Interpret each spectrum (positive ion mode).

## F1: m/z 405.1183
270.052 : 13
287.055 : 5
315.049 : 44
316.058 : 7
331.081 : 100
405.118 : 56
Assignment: Likely formula C20H20O9 ([M+H]+, ion C20H21O9+). Estimated probability 0.90. Retention 9.6 min.
Peak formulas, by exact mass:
  270.052 C15H10O5+•
  287.055 C15H11O6+ loss of C5H10O3
  315.049 C16H11O7+ loss of C4H10O2
  331.081 C17H15O7+ loss of C3H6O2
  405.118 C20H21O9+ (precursor)

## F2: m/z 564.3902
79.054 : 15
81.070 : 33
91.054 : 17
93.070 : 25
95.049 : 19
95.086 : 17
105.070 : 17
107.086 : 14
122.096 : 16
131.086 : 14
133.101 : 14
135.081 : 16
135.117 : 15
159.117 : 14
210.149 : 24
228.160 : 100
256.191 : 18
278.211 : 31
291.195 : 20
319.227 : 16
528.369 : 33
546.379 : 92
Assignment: Ion formula probably C32H54NO7+. Estimated probability 0.83. Retention 9.6 min.
Peak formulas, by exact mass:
  79.054 C6H7+
  81.070 C6H9+
  91.054 C7H7+
  93.070 C7H9+
  95.049 C6H7O+
  95.086 C7H11+
  105.070 C8H9+
  107.086 C8H11+
  122.096 C8H12N+
  131.086 C10H11+
  133.101 C10H13+
  135.081 C9H11O+
  135.117 C10H15+
  159.117 C12H15+
  210.149 C12H20NO2+
  228.160 C12H22NO3+
  256.191 C14H26NO3+
  278.211 C17H28NO2+
  291.195 C18H27O3+
  319.227 C20H31O3+
  528.369 C32H50NO5+ loss of 2 H2O
  546.379 C32H52NO6+ loss of H2O
Chance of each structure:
  CCCCC(O)C(O)C=CC(CCc1ccccc1)=C(CC(O)CO)C(CCCCCCC(=O)O)NCC(C)O as [M+H]+ 14%
  Amphidinolide B4, C=C1C=C(C)C(C)CC(O)CC(=O)C(O)C(O)C(C)CC(C)OC(=O)C(C)=CCCC=CC2OC2CC(C)C1 as [M+NH4]+ 6%
  other 80%

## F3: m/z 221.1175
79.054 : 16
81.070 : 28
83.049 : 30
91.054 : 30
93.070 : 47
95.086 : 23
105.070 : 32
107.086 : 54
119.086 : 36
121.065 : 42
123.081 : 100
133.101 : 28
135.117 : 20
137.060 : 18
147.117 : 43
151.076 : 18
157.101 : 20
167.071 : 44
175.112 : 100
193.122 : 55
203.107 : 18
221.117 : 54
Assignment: Composition C13H17O3+; not identified further. Estimated probability 1.00. Retention 9.6 min.
Peak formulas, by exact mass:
  79.054 C6H7+ loss of C7H10O3
  81.070 C6H9+ loss of C7H8O3
  83.049 C5H7O+ loss of C8H10O2
  91.054 C7H7+ loss of C6H10O3
  93.070 C7H9+ loss of C6H8O3
  95.086 C7H11+ loss of C6H6O3
  105.070 C8H9+ loss of C5H8O3
  107.086 C8H11+ loss of C5H6O3
  119.086 C9H11+ loss of C4H6O3
  121.065 C8H9O+ loss of C5H8O2
  123.081 C8H11O+ loss of C5H6O2
  133.101 C10H13+ loss of C3H4O3
  135.117 C10H15+ loss of C3H2O3
  137.060 C8H9O2+ loss of C5H8O
  147.117 C11H15+ loss of C2H2O3
  151.076 C9H11O2+ loss of C4H6O
  157.101 C12H13+ loss of CH2O2 + H2O
  167.071 C9H11O3+ loss of C4H6
  175.112 C12H15O+ loss of CH2O2
  193.122 C12H17O2+ loss of CO
  203.107 C13H15O2+ loss of H2O
  221.117 C13H17O3+ (precursor)

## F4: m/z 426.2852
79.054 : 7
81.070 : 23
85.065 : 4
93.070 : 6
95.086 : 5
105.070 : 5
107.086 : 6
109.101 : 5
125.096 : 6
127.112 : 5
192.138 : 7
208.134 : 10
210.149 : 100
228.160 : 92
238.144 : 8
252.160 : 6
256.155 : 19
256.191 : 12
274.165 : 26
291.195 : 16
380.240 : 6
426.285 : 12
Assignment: Composition C23H40NO6+; not identified further. Estimated probability 0.97. Retention 9.6 min.
Peak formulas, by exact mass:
  79.054 C6H7+
  81.070 C6H9+
  85.065 C5H9O+
  93.070 C7H9+
  95.086 C7H11+
  105.070 C8H9+
  107.086 C8H11+
  109.101 C8H13+
  125.096 C8H13O+
  127.112 C8H15O+
  192.138 C12H18NO+
  208.134 C12H18NO2+
  210.149 C12H20NO2+
  228.160 C12H22NO3+ loss of C11H18O3
  238.144 C13H20NO3+ loss of C10H20O3
  252.160 C14H22NO3+ loss of C9H18O3
  256.155 C13H22NO4+ loss of C10H18O2
  256.191 C14H26NO3+ loss of C9H14O3
  274.165 C13H24NO5+ loss of C10H16O
  291.195 C18H27O3+ loss of C5H13NO3
  426.285 C23H40NO6+ (precursor)

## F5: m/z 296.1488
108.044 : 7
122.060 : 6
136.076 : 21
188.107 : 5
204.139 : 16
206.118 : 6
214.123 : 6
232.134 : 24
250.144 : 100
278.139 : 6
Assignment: Likely formula C15H21NO5 ([M+H]+, ion C15H22NO5+). Estimated probability 0.87. Retention 9.6 min.
Peak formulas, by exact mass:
  108.044 C6H6NO+ loss of C9H16O4
  122.060 C7H8NO+ loss of C8H14O4
  136.076 C8H10NO+ loss of C7H12O4
  188.107 C12H14NO+ loss of C3H8O4
  204.139 C13H18NO+ loss of C2H4O4
  206.118 C12H16NO2+ loss of C3H6O3
  214.123 C14H16NO+ loss of CH6O4
  232.134 C14H18NO2+ loss of CH2O2 + H2O
  250.144 C14H20NO3+ loss of CH2O2
  278.139 C15H20NO4+ loss of H2O

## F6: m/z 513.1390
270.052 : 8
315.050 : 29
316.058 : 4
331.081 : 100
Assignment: Formula only (level 4): ion C26H25O11+; adduct uncertain. Retention 9.6 min.
Peak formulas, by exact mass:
  315.050 C16H11O7+ loss of C10H14O4
  331.081 C17H15O7+ loss of C9H10O4

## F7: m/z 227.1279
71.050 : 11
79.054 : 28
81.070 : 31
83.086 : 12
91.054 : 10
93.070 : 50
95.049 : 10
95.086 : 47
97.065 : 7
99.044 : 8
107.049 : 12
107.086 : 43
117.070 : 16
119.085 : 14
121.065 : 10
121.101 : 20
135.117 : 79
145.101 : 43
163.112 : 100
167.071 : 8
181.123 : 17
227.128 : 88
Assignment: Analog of Dihydroactinidiolide (CC1(C)CCCC2(C)OC(=O)C=C12); mass difference +46.0055, +CH2O2. (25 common, 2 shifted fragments) So [M+H]+ of C12H18O4. The formula is firmer than the structure. Retention 9.6 min.
Peak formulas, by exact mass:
  79.054 C6H7+ loss of C6H12O4
  81.070 C6H9+ loss of C6H10O4
  91.054 C7H7+ loss of C5H12O4
  93.070 C7H9+ loss of C5H10O4
  95.049 C6H7O+ loss of C6H12O3
  95.086 C7H11+ loss of C5H8O4
  97.065 C6H9O+ loss of C6H10O3
  99.044 C5H7O2+ loss of C7H12O2
  107.049 C7H7O+ loss of C5H12O3
  107.086 C8H11+ loss of C4H8O4
  117.070 C9H9+ loss of C3H10O4
  119.085 C9H11+ loss of C3H8O4
  121.065 C8H9O+ loss of C4H10O3
  135.117 C10H15+ loss of C2H4O4
  145.101 C11H13+ loss of CH6O4
  163.112 C11H15O+ loss of CH2O2 + H2O
  167.071 C9H11O3+ loss of C3H8O
  181.123 C11H17O2+ loss of CH2O2
  227.128 C12H19O4+ (precursor)

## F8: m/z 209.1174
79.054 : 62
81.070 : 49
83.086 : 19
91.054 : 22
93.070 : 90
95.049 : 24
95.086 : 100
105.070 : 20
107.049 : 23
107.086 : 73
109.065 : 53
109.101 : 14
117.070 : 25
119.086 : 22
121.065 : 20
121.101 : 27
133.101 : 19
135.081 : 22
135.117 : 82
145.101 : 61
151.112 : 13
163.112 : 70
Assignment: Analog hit: Dihydroactinidiolide | CC1(C)CCCC2(C)OC(=O)C=C12 | [M+H]+ | delta +27.9949 | +CO. 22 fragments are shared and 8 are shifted. Ion C12H17O3+, neutral C12H16O3. The scaffold is a hypothesis. Retention 9.7 min.
Peak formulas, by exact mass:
  79.054 C6H7+ loss of C6H10O3
  81.070 C6H9+ loss of C6H8O3
  91.054 C7H7+ loss of C5H10O3
  93.070 C7H9+ loss of C5H8O3
  95.049 C6H7O+ loss of C6H10O2
  95.086 C7H11+ loss of C5H6O3
  105.070 C8H9+ loss of C4H8O3
  107.049 C7H7O+ loss of C5H10O2
  107.086 C8H11+ loss of C4H6O3
  109.065 C7H9O+ loss of C5H8O2
  109.101 C8H13+ loss of C4H4O3
  117.070 C9H9+ loss of C3H8O3
  119.086 C9H11+ loss of C3H6O3
  121.065 C8H9O+ loss of C4H8O2
  135.081 C9H11O+ loss of C3H6O2
  135.117 C10H15+ loss of C2H2O3
  145.101 C11H13+ loss of CH2O2 + H2O
  163.112 C11H15O+ loss of CH2O2

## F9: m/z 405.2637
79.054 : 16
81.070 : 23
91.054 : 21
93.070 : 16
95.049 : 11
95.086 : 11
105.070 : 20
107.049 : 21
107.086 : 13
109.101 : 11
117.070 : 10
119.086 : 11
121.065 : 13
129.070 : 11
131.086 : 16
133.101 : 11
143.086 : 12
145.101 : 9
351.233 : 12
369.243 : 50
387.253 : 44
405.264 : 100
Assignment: Composition C24H37O5+; not identified further. Estimated probability 0.99. Retention 9.7 min.
Peak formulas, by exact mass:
  79.054 C6H7+
  81.070 C6H9+
  91.054 C7H7+
  93.070 C7H9+
  95.049 C6H7O+
  95.086 C7H11+
  105.070 C8H9+
  107.049 C7H7O+
  107.086 C8H11+
  109.101 C8H13+
  117.070 C9H9+
  119.086 C9H11+
  121.065 C8H9O+
  129.070 C10H9+
  131.086 C10H11+
  133.101 C10H13+
  143.086 C11H11+
  145.101 C11H13+
  351.233 C24H31O2+ loss of 3 H2O
  369.243 C24H33O3+ loss of 2 H2O
  387.253 C24H35O4+ loss of H2O
  405.264 C24H37O5+ (precursor)

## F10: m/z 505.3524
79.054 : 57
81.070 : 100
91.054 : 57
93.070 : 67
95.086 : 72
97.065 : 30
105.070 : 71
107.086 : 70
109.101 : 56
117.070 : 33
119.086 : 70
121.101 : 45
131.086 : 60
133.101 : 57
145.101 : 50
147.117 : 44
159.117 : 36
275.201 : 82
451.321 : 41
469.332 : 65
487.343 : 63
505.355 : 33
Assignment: Composition C30H49O6+; not identified further. Estimated probability 1.00. Retention 9.7 min.
Peak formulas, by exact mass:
  79.054 C6H7+
  81.070 C6H9+
  91.054 C7H7+
  93.070 C7H9+
  95.086 C7H11+
  97.065 C6H9O+
  105.070 C8H9+
  107.086 C8H11+
  109.101 C8H13+
  117.070 C9H9+
  119.086 C9H11+
  131.086 C10H11+
  133.101 C10H13+
  145.101 C11H13+
  147.117 C11H15+
  159.117 C12H15+
  275.201 C18H27O2+
  451.321 C30H43O3+ loss of 3 H2O
  469.332 C30H45O4+ loss of 2 H2O
  487.343 C30H47O5+ loss of H2O
  505.355 C30H49O6+ (precursor)

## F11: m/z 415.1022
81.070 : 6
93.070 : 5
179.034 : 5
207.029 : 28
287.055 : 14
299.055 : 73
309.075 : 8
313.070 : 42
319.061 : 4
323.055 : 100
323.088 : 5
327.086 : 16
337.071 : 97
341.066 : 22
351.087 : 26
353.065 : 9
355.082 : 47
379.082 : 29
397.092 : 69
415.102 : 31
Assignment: Composition C21H19O9+; not identified further. Estimated probability 1.00. Retention 9.7 min.
Peak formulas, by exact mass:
  81.070 C6H9+
  93.070 C7H9+
  179.034 C9H7O4+
  207.029 C10H7O5+
  287.055 C15H11O6+ loss of C6H8O3
  299.055 C16H11O6+ loss of C5H8O3
  309.075 C18H13O5+ loss of C3H6O4
  313.070 C17H13O6+ loss of C4H6O3
  319.061 C19H11O5+ loss of C2H8O4
  323.055 C18H11O6+ loss of C3H8O3
  327.086 C18H15O6+ loss of C3H4O3
  337.071 C19H13O6+ loss of C2H6O3
  341.066 C18H13O7+ loss of C3H6O2
  351.087 C20H15O6+ loss of CH2O2 + H2O
  353.065 C19H13O7+ loss of C2H6O2
  355.082 C19H15O7+ loss of C2H4O2
  379.082 C21H15O7+ loss of 2 H2O
  397.092 C21H17O8+ loss of H2O
  415.102 C21H19O9+ (precursor)

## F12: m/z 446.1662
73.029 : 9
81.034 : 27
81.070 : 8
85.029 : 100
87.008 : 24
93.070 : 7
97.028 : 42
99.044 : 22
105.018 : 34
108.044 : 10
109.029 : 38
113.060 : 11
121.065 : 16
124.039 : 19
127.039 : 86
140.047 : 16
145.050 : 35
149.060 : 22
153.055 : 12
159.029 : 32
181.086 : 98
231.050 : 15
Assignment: Likely formula C19H24O11 ([M+NH4]+, ion C19H28NO11+). Class: Organooxygen compounds. Estimated probability 0.98. Retention 9.7 min.
Peak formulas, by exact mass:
  73.029 C3H5O2+
  81.034 C5H5O+
  81.070 C6H9+
  85.029 C4H5O2+
  87.008 C3H3O3+
  93.070 C7H9+
  97.028 C5H5O2+
  99.044 C5H7O2+
  105.018 C3H5O4+
  109.029 C6H5O2+
  113.060 C6H9O2+
  121.065 C8H9O+
  127.039 C6H7O3+
  140.047 C7H8O3+•
  145.050 C6H9O4+
  149.060 C9H9O2+
  153.055 C8H9O3+
  159.029 C6H7O5+
  181.086 C10H13O3+
  231.050 C9H11O7+
Chance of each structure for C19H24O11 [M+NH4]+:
  C=CCc1cc(OC)c(O)c(OC2OC(COC(=O)CC(=O)O)C(O)C(O)C2O)c1 (in silico) 11%
  other 89%

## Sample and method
Study organism: Solanum lycopersicum
Acquired on: Q Exactive
This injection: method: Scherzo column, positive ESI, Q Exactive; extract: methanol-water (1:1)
Study: Tomato Endophyte Positive Mode
